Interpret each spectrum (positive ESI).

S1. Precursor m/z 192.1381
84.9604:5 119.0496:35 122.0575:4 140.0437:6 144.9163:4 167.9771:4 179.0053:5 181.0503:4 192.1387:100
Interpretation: Composition C12H18NO+; not identified further. Likely class: Benzene and substituted derivatives. Confidence 0.96. Eluted at 100 s.
Assigned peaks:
- 192.1387 = C12H18NO+ precursor
- 119.0496 = C8H7O+ (loss of C4H11N)

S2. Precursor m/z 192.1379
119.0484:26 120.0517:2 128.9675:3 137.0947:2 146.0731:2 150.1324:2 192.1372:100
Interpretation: Composition C12H18NO+; not identified further. Likely class: Benzene and substituted derivatives. Confidence 0.98. Eluted at 511 s.
Assigned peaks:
- 192.1372 = C12H18NO+ precursor
- 119.0484 = C8H7O+ (loss of C4H11N)

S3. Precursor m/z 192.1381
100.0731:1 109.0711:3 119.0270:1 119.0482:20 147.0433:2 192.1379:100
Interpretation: Composition C12H18NO+; not identified further. Likely class: Benzene and substituted derivatives. Confidence 1.00. Eluted at 525 s.
Assigned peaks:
- 192.1379 = C12H18NO+ precursor
- 119.0482 = C8H7O+ (loss of C4H11N)

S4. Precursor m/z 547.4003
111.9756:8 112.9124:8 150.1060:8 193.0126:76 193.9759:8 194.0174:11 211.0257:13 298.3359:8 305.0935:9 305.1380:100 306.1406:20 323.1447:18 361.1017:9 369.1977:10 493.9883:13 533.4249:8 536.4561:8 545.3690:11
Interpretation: Likely formula C33H54O6 ([M+H]+, ion C33H55O6+). Likely class: Benzene and substituted derivatives. Confidence 0.93. Eluted at 579 s.
Assigned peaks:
- 305.1380 = C17H21O5+
- 193.0126 = C9H5O5+
Candidates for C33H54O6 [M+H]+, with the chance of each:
- 0.21 Tris(2-ethylhexyl)trimellitate, CCCCC(CC)COC(=O)c1ccc(C(=O)OCC(CC)CCCC)c(C(=O)OCC(CC)CCCC)c1
- 0.20 trioctyl benzene-1,2,4-tricarboxylate, CCCCCCCCOC(=O)c1ccc(C(=O)OCCCCCCCC)c(C(=O)OCCCCCCCC)c1
- 0.59 other

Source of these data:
Sample metadata: a blank or control run
